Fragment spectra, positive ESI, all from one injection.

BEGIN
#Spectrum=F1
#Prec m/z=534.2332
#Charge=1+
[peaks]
- 137.0595 100 <C8H9O2+>
- 149.0594 6 <C9H9O2+>
- 167.0701 6 <C9H11O3+>
- 265.0854 5 <C17H13O3+>
- 271.0959 42 <C16H15O4+>
- 285.1116 7 <C17H17O4+>
- 297.1118 14 <C18H17O4+>
END
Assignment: C27H36NO10+; most likely C27H32O10 as [M+NH4]+. No structure assigned. Observed at 8.1 min.
Ranked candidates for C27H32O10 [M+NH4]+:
- COc1cc(C(O)C(CO)Oc2ccc(C(O)C(CO)c3ccc(O)c(OC)c3)cc2OC)ccc1O (0.44)
- COc1cc(C(O)C(CO)Oc2ccc(C(O)C(CO)Oc3ccccc3OC)cc2OC)ccc1O (0.06)
- something else (0.50)

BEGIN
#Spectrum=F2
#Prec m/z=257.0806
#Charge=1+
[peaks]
- 91.0540 8 <C7H7+>
- 95.0490 21 <C6H7O+>
- 107.0490 48 <C7H7O+>
- 119.0489 78 <C8H7O+>
- 123.0438 100 <C7H7O2+>
- 135.0438 48 <C8H7O2+>
- 137.0597 9 <C8H9O2+>
- 147.0438 11 <C9H7O2+>
- 163.0750 15
- 179.0700 10
- 180.0776 8
- 181.0853 5
- 191.0697 4 <C11H11O3+ loss of C4H2O>
- 192.0779 23
- 193.0860 6
- 195.1011 20
- 199.0754 5 <C13H11O2+ loss of C2H2O2>
- 205.0859 8
- 211.0757 6 <C14H11O2+ loss of CH2O2>
- 223.0961 9
- 229.0856 18 <C14H13O3+ loss of CO>
- 239.0705 6 <C15H11O3+ loss of H2O>
END
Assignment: C15H13O4+; most likely C15H12O4 as [M+H]+. No structure assigned. Observed at 8.1 min.

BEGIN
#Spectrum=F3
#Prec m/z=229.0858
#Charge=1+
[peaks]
- 105.0334 35 <C7H5O+>
- 107.0491 13 <C7H7O+>
- 119.0488 8 <C8H7O+>
- 128.9504 7
- 135.0439 31 <C8H7O2+ loss of C6H6O>
- 137.0598 23 <C8H9O2+ loss of C6H4O>
- 145.9296 17
- 151.0389 100 <C8H7O3+ loss of C6H6>
- 152.0420 6
- 163.0752 6 <C10H11O2+ loss of C4H2O>
- 163.9402 12
- 167.0704 28
- 179.0702 6 <C10H11O3+ loss of C4H2>
- 195.1014 14
- 211.0958 11
- 229.0856 75 <C14H13O3+ precursor>
END
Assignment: C14H13O3+; most likely C14H12O3 as [M+H]+. No structure assigned. Observed at 8.1 min.
Ranked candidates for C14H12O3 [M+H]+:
- oxybenzone, COc1ccc(C(=O)c2ccccc2)c(O)c1 (0.25)
- something else (0.75)

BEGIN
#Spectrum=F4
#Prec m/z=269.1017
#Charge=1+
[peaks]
- 57.0337 9 <C3H5O+>
- 145.0282 32 <C9H5O2+>
- 153.0546 5 <C8H9O3+>
- 163.0385 7 <C9H7O3+>
- 177.0544 100 <C10H9O3+ loss of C3H8O3>
- 178.0580 7
- 180.0414 25 <C9H8O4+•>
- 193.0493 5 <C10H9O4+ loss of C3H8O2>
- 195.0649 11 <C10H11O4+ loss of C3H6O2>
END
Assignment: C13H17O6+; most likely C13H16O6 as [M+H]+. No structure assigned. Observed at 8.2 min.
Ranked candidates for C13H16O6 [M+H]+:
- COc1cc(C=CC(=O)O)ccc1OCC(O)CO (0.14)
- something else (0.86)

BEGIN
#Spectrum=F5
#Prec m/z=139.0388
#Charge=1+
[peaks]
- 56.9650 84
- 57.9348 6
- 65.0387 17 <C5H5+ loss of C2H2O3>
- 69.0696 9
- 81.0696 10
- 83.0490 21 <C5H7O+ loss of C2O2>
- 83.0849 8
- 93.0334 25 <C6H5O+ loss of CH2O2>
- 93.0699 24
- 95.0489 47 <C6H7O+ loss of CO2>
- 95.0853 11
- 97.0647 6
- 98.9612 50
- 111.0439 80 <C6H7O2+ loss of CO>
- 112.0393 39
- 116.9720 18
- 121.0282 100 <C7H5O2+ loss of H2O>
- 121.1011 17
- 122.0235 24
- 126.9671 4
- 139.0388 47 <C7H7O3+ precursor>
END
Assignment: The ion is C7H7O3+. Observed at 8.2 min.

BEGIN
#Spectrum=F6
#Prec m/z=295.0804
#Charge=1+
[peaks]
- 107.0489 8 <C7H7O+>
- 115.0390 19 <C5H7O3+>
- 129.0178 15 <C5H5O4+>
- 149.0237 4 <C8H5O3+>
- 157.0494 100 <C7H9O4+>
- 158.0527 8
- 211.0597 71 <C10H11O5+ loss of C4H4O2>
- 221.0815 10 <C12H13O4+ loss of C2H2O3>
- 249.0745 17 <C13H13O5+ loss of CH2O2>
END
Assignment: C14H15O7+; most likely C14H14O7 as [M+H]+. No structure assigned. Observed at 8.2 min.
Ranked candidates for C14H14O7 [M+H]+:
- COCc1cc(=O)c(O)c(C(CC(=O)O)c2ccco2)o1 (in silico) (0.09)
- Pestalotine A, O=C1CC2C=CC(OC3C=COC4OC(=O)CC34)OC2O1 (0.05)
- Pestalotine B, O=C1CC2C(OC3C=COC4OC(=O)CC34)C=COC2O1 (0.04)
- something else (0.82)

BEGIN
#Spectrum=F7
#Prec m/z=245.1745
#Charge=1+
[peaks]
- 81.0697 9 <C6H9+>
- 93.0699 13 <C7H9+>
- 95.0855 10 <C7H11+>
- 107.0855 34 <C8H11+>
- 109.1008 11 <C8H13+>
- 121.1011 12 <C9H13+>
- 125.0594 5 <C7H9O2+>
- 135.1168 10 <C10H15+>
- 139.0752 13
- 153.0908 10
- 163.1480 100 <C12H19+ loss of CH6O4>
- 164.1515 7
- 191.1421 21 <C13H19O+ loss of 3 H2O>
- 209.1535 46 <C13H21O2+ loss of 2 H2O>
END
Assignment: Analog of 3-hydroxylauric acid (CCCCCCCCCC(O)CC(=O)O); mass difference +27.9949, +CO. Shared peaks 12, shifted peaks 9. Formula C13H24O4, [M+H]+. Treat the relationship as a lead only. Observed at 8.2 min.

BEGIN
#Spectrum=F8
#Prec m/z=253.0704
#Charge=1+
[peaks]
- 55.0180 2 <C3H3O+>
- 119.0491 1 <C8H7O+>
- 121.0279 2 <C7H5O2+>
- 129.0694 1 <C10H9+>
- 133.0645 3 <C9H9O+>
- 137.0595 2 <C8H9O2+>
- 147.0437 12 <C9H7O2+>
- 161.0592 14 <C10H9O2+ loss of C2H4O4>
- 163.0755 2 <C10H11O2+ loss of C2H2O4>
- 165.0542 2 <C9H9O3+ loss of C3H4O3>
- 179.0699 23 <C10H11O3+ loss of C2H2O3>
- 189.0907 2
- 193.0491 2 <C10H9O4+ loss of C2H4O2>
- 193.0858 2
- 207.0645 2 <C11H11O4+ loss of CH2O2>
- 217.0862 2
- 221.0455 2 <C11H9O5+ loss of CH4O>
- 223.0593 2 <C11H11O5+ loss of CH2O>
- 235.0599 1 <C12H11O5+ loss of H2O>
- 235.0948 1
- 238.0464 25 <C11H10O6+•>
- 253.0701 100 <C12H13O6+ precursor>
END
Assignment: The ion is C12H13O6+. Observed at 8.2 min.

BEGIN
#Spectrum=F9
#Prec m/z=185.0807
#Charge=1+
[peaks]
- 75.0259 5
- 84.9596 30
- 98.9614 7
- 99.9690 17
- 114.9560 6
- 115.9639 5
- 117.9796 9
- 125.0595 32 <C7H9O2+ loss of C2H4O2>
- 125.9861 6
- 143.0634 8
- 153.0544 100 <C8H9O3+ loss of CH4O>
- 154.0623 24 <C8H10O3+•>
- 167.0336 21
- 167.0988 9
- 170.0571 22 <C8H10O4+•>
- 185.0806 38 <C9H13O4+ precursor>
END
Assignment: C9H13O4+; most likely C9H12O4 as [M+H]+. No structure assigned. Observed at 8.3 min.

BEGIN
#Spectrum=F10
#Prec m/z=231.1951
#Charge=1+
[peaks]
- 69.0697 5 <C5H9+>
- 79.0540 5 <C6H7+>
- 81.0697 29 <C6H9+>
- 85.0646 4 <C5H9O+>
- 93.0698 15 <C7H9+>
- 95.0853 46 <C7H11+>
- 99.0803 5 <C6H11O+>
- 107.0853 32 <C8H11+>
- 109.1009 21 <C8H13+>
- 111.0439 4
- 121.1009 40 <C9H13+>
- 123.1167 5 <C9H15+>
- 135.1168 15 <C10H15+ loss of C3H12O3>
- 137.1322 5 <C10H17+ loss of C3H10O3>
- 149.1323 8 <C11H17+ loss of C2H10O3>
- 177.1634 100 <C13H21+ loss of 3 H2O>
- 178.1667 8
- 195.1735 15 <C13H23O+ loss of 2 H2O>
END
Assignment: C13H27O3+; most likely C13H26O3 as [M+H]+. No structure assigned. Observed at 8.3 min.

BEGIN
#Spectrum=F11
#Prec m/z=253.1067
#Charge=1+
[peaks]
- 57.0700 7 <C4H9+>
- 59.0491 6 <C3H7O+>
- 70.0395 8
- 95.0850 8 <C7H11+>
- 97.0281 35 <C5H5O2+>
- 101.0596 20 <C5H9O2+>
- 111.0430 9 <C6H7O2+>
- 121.0278 17 <C7H5O2+>
- 147.0434 68 <C9H7O2+>
- 151.0749 11 <C9H11O2+>
- 161.0594 76 <C10H9O2+ loss of C3H8O3>
- 171.0434 11 <C11H7O2+ loss of C2H10O3>
- 179.0698 100 <C10H11O3+ loss of C3H6O2>
- 189.0548 11 <C11H9O3+ loss of C2H8O2>
- 189.0912 34 <C12H13O2+ loss of CH2O2 + H2O>
- 191.0698 12 <C11H11O3+ loss of C2H6O2>
- 193.0497 16 <C10H9O4+ loss of C3H8O>
- 193.0849 16 <C11H13O3+ loss of C2H4O2>
- 207.0646 20 <C11H11O4+ loss of C2H6O>
- 235.0969 15 <C13H15O4+ loss of H2O>
- 238.0470 81
END
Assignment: C13H17O5+; most likely C13H16O5 as [M+H]+. No structure assigned. Observed at 8.3 min.

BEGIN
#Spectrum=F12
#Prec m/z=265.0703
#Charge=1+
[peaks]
- 56.9740 4
- 95.0490 6 <C6H7O+>
- 97.0280 32 <C5H5O2+>
- 151.0383 5 <C8H7O3+>
- 159.0803 9 <C11H11O+>
- 163.0385 12 <C9H7O3+>
- 175.0385 13 <C10H7O3+ loss of C3H6O3>
- 175.1118 6
- 177.0905 70 <C11H13O2+ loss of C2O4>
- 181.0493 22 <C9H9O4+ loss of C4H4O2>
- 188.0825 8
- 191.0702 6 <C11H11O3+ loss of C2H2O3>
- 205.0860 7
- 206.0924 6
- 210.2262 6
- 219.0649 36 <C12H11O4+ loss of CH2O2>
- 219.1009 13
- 237.1130 8
- 247.0596 100 <C13H11O5+ loss of H2O>
- 248.0622 8
- 249.0977 5
- 265.0707 7 <C13H13O6+ precursor>
END
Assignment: The ion is C13H13O6+. Observed at 8.3 min.

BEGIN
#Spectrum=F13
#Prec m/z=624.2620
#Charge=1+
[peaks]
- 109.0647 7 <C7H9O+>
- 133.0282 6 <C8H5O2+>
- 137.0594 37 <C8H9O2+>
- 165.0544 34 <C9H9O3+>
- 167.0699 7 <C9H11O3+>
- 197.0805 100 <C10H13O4+>
- 198.0843 5
- 331.1165 8 <C18H19O6+>
END
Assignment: C30H42NO13+; most likely C30H38O13 as [M+NH4]+. No structure assigned. Observed at 8.4 min.

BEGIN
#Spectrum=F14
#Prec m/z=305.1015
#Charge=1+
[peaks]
- 69.0699 54 <C5H9+>
- 70.0731 4
- 111.1165 36
- 123.0440 6 <C7H7O2+>
- 125.0235 14 <C6H5O3+>
- 161.0597 22 <C10H9O2+>
- 162.0670 45 <C10H10O2+•>
- 163.0751 60 <C10H11O2+>
- 189.0542 6 <C11H9O3+>
- 215.0702 21 <C13H11O3+ loss of C3H6O3>
- 223.9990 4
- 243.0649 100 <C14H11O4+ loss of C2H6O2>
- 245.0811 21 <C14H13O4+ loss of C2H4O2>
- 255.0651 6 <C15H11O4+ loss of CH6O2>
- 263.9954 4
- 271.0597 23 <C15H11O5+ loss of CH6O>
- 286.2195 14
END
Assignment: Tentative composition C16H17O6+. Observed at 8.4 min.

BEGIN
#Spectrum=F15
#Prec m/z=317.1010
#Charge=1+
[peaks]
- 107.0490 27 <C7H7O+>
- 133.0278 11 <C8H5O2+>
- 137.0594 25 <C8H9O2+>
- 149.0596 24 <C9H9O2+>
- 150.0670 10 <C9H10O2+•>
- 151.0390 18 <C8H7O3+>
- 153.0543 27 <C8H9O3+>
- 163.0385 100 <C9H7O3+>
- 167.0700 31 <C9H11O3+>
- 191.0702 26 <C11H11O3+>
- 211.0757 26 <C14H11O2+>
- 239.0695 25 <C15H11O3+ loss of C2H6O3>
- 253.0490 18 <C15H9O4+ loss of C2H8O2>
- 255.0650 22 <C15H11O4+ loss of C2H6O2>
- 257.0811 20 <C15H13O4+ loss of C2H4O2>
- 271.0594 26 <C15H11O5+ loss of C2H6O>
- 285.0407 16
- 285.0753 48 <C16H13O5+ loss of CH4O>
- 289.0693 10 <C15H13O6+ loss of C2H4>
- 299.0587 13
- 299.0911 60 <C17H15O5+ loss of H2O>
- 317.1017 23 <C17H17O6+ precursor>
END
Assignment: C17H17O6+; most likely C17H16O6 as [M+H]+. No structure assigned. Observed at 8.4 min.

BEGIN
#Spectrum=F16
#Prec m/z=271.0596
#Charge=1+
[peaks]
- 137.0230 5 <C7H5O3+>
- 137.0596 7
- 155.0854 4 <C12H11+>
- 165.0695 17 <C13H9+>
- 181.0641 6 <C13H9O+ loss of C2H2O4>
- 183.0801 19 <C13H11O+ loss of C2O4>
- 193.0647 10 <C14H9O+ loss of CH2O4>
- 201.0547 4 <C12H9O3+ loss of C3H2O2>
- 211.0750 25
- 215.0698 100 <C13H11O3+ loss of C2O2>
- 216.0732 9
- 221.0598 6
- 225.0551 6 <C14H9O3+ loss of CH2O2>
- 239.0704 4
- 243.0648 35 <C14H11O4+ loss of CO>
- 271.0598 25 <C15H11O5+ precursor>
END
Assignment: The ion is C15H11O5+. Observed at 8.5 min.

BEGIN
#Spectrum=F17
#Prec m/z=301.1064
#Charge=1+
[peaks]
- 91.0541 11 <C7H7+>
- 133.0283 11 <C8H5O2+>
- 137.0232 24 <C7H5O3+>
- 137.0595 15 <C8H9O2+>
- 149.0229 13 <C8H5O3+>
- 151.0388 14 <C8H7O3+>
- 167.0704 15 <C9H11O3+>
- 181.0652 49 <C13H9O+>
- 195.0804 37 <C14H11O+>
- 213.0914 37 <C14H13O2+ loss of C3H4O3>
- 219.1019 12 <C13H15O3+ loss of C4H2O2>
- 223.0747 27 <C15H11O2+ loss of C2H6O3>
- 226.0616 13 <C14H10O3+•>
- 227.0702 12 <C14H11O3+ loss of C3H6O2>
- 237.1123 11
- 241.0498 12 <C14H9O4+ loss of C3H8O>
- 241.0843 42 <C15H13O3+ loss of C2H4O2>
- 245.0802 39 <C14H13O4+ loss of C3H4O>
- 258.0887 11 <C15H14O4+•>
- 265.1072 28
- 286.0473 11
- 301.1065 100 <C17H17O5+ precursor>
END
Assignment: The ion is C17H17O5+. Observed at 8.5 min.

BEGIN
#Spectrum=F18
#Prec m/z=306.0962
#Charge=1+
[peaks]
- 215.0698 26 <C13H11O3+ loss of C2H5NO3>
- 243.0647 100 <C14H11O4+ loss of CH5NO2>
- 244.0680 9
- 271.0594 24 <C15H11O5+ loss of H2O + NH3>
END
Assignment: C15H16NO6+; most likely C15H12O6 as [M+NH4]+. No structure assigned. Observed at 8.5 min.

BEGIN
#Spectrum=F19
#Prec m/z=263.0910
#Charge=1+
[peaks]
- 93.0434 6
- 95.0488 8 <C6H7O+>
- 101.0602 6 <C5H9O2+>
- 123.0446 8 <C7H7O2+>
- 131.0857 15 <C10H11+>
- 155.0701 11 <C8H11O3+>
- 157.0649 23 <C11H9O+>
- 159.0809 28 <C11H11O+>
- 175.0768 9
- 183.0662 11
- 185.0598 41 <C12H9O2+ loss of C2H6O3>
- 187.0744 11 <C12H11O2+ loss of C2H4O3>
- 193.0879 7
- 203.0702 11 <C12H11O3+ loss of C2H4O2>
- 213.0546 8 <C13H9O3+ loss of CH6O2>
- 217.0521 9
- 217.0855 100 <C13H13O3+ loss of CH2O2>
- 217.9898 6
- 231.0660 25 <C13H11O4+ loss of CH4O>
- 245.0814 31 <C14H13O4+ loss of H2O>
- 263.0912 44 <C14H15O5+ precursor>
END
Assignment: The ion is C14H15O5+. Observed at 8.5 min.

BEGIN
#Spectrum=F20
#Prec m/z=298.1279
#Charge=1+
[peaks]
- 131.0854 6 <C10H11+>
- 159.0798 15 <C11H11O+>
- 173.0595 15 <C11H9O2+>
- 185.0590 23 <C12H9O2+>
- 187.0751 8 <C12H11O2+>
- 203.0700 7 <C12H11O3+ loss of C2H9NO3>
- 205.0857 12 <C12H13O3+ loss of C2H7NO3>
- 217.0854 100 <C13H13O3+ loss of CH7NO3>
- 218.0898 7
- 231.0646 21 <C13H11O4+ loss of CH9NO2>
- 235.0597 7 <C12H11O5+ loss of C2H9NO>
- 245.0804 69 <C14H13O4+ loss of 2 H2O + NH3>
- 263.0909 86 <C14H15O5+ loss of H2O + NH3>
- 264.0946 7
- 271.0598 9
END
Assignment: C14H20NO6+; most likely C14H16O6 as [M+NH4]+. No structure assigned. Observed at 8.5 min.

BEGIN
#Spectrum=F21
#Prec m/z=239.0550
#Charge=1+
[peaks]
- 59.0494 9 <C3H7O+>
- 91.0542 2 <C7H7+>
- 105.0334 30 <C7H5O+>
- 140.0471 2
- 147.0434 2 <C9H7O2+ loss of C2H4O4>
- 149.0592 1 <C9H9O2+ loss of C2H2O4>
- 163.0752 20
- 179.0338 2 <C9H7O4+ loss of C2H4O2>
- 179.0698 2
- 189.0543 9
- 193.0495 2 <C10H9O4+ loss of CH2O2>
- 206.0210 31 <C10H6O5+•>
- 207.0634 4
- 209.0807 2
- 221.0452 2 <C11H9O5+ loss of H2O>
- 221.0809 5
- 224.0314 35 <C10H8O6+•>
- 225.0348 2
- 239.0544 100 <C11H11O6+ precursor>
END
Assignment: C11H11O6+; most likely C11H10O6 as [M+H]+. No structure assigned. Observed at 8.5 min.

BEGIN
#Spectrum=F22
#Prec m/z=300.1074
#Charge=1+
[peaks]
- 147.0438 4 <C9H7O2+>
- 173.0596 4 <C11H9O2+>
- 175.0388 10 <C10H7O3+>
- 193.0493 19 <C10H9O4+>
- 201.0544 100 <C12H9O3+ loss of CH9NO4>
- 202.0578 7
- 219.0649 97 <C12H11O4+ loss of CH7NO3>
- 220.0684 9
- 237.0754 18 <C12H13O5+ loss of CH5NO2>
- 265.0704 5 <C13H13O6+ loss of H2O + NH3>
END
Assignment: C13H18NO7+; most likely C13H14O7 as [M+NH4]+. No structure assigned. Observed at 8.6 min.

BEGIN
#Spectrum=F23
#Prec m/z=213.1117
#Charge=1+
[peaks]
- 107.0489 4 <C7H7O+>
- 163.0752 5 <C10H11O2+ loss of CH6O2>
- 164.0830 5
- 165.0545 8 <C9H9O3+ loss of C2H8O>
- 167.0699 11 <C9H11O3+ loss of C2H6O>
- 180.0776 35 <C10H12O3+•>
- 195.0650 12
- 195.1012 100 <C11H15O3+ loss of H2O>
- 196.1048 8
END
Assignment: C11H17O4+; most likely C11H16O4 as [M+H]+. No structure assigned. Observed at 8.6 min.

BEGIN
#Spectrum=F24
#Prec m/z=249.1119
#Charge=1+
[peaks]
- 118.0777 22 <C9H10+•>
- 129.0700 8 <C10H9+>
- 131.0854 14 <C10H11+>
- 133.0647 5 <C9H9O+>
- 145.0642 5 <C10H9O+>
- 157.0649 6 <C11H9O+ loss of C3H8O3>
- 159.0802 31 <C11H11O+ loss of C3H6O3>
- 160.1242 6
- 161.0959 100 <C11H13O+ loss of C3H4O3>
- 162.0993 5
- 171.0806 6 <C12H11O+ loss of C2H6O3>
- 176.1183 6
- 187.0751 21 <C12H11O2+ loss of C2H6O2>
- 189.0904 14 <C12H13O2+ loss of C2H4O2>
- 204.0779 12 <C12H12O3+•>
- 216.0776 4
- 221.1170 5 <C13H17O3+ loss of CO>
- 231.1009 12 <C14H15O3+ loss of H2O>
- 249.1118 84 <C14H17O4+ precursor>
END
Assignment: The ion is C14H17O4+. Observed at 8.6 min.

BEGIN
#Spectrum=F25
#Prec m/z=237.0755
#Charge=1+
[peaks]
- 89.0595 21 <C4H9O2+>
- 91.0542 17 <C7H7+>
- 95.0490 10 <C6H7O+>
- 103.0541 34 <C8H7+>
- 119.0490 13 <C8H7O+>
- 121.0645 12 <C8H9O+>
- 123.0440 34 <C7H7O2+>
- 131.0491 17 <C9H7O+>
- 145.0648 18 <C10H9O+ loss of C2H4O4>
- 147.0439 37 <C9H7O2+ loss of C3H6O3>
- 149.0596 25 <C9H9O2+ loss of C3H4O3>
- 161.0595 10 <C10H9O2+ loss of C2H4O3>
- 173.0598 55 <C11H9O2+ loss of CH2O2 + H2O>
- 175.0384 19 <C10H7O3+ loss of C2H6O2>
- 176.0470 21 <C10H8O3+•>
- 177.0546 33 <C10H9O3+ loss of C2H4O2>
- 178.0621 9
- 191.0699 9 <C11H11O3+ loss of CH2O2>
- 193.0493 77 <C10H9O4+ loss of C2H4O>
- 201.0543 67 <C12H9O3+ loss of 2 H2O>
- 219.0652 100 <C12H11O4+ loss of H2O>
- 237.0781 15 <C12H13O5+ precursor>
END
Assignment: The ion is C12H13O5+. Observed at 8.6 min.

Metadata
Organisms in the study include: Aspergillaceae sp., Meruliaceae sp.
Acquired on: Q Exactive Plus
Preparation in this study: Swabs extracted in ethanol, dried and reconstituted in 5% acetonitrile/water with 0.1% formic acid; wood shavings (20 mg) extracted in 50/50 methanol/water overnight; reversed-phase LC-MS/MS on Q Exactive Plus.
Material: unwetted wood shavings
Extract: 50/50 methanol/water
Study: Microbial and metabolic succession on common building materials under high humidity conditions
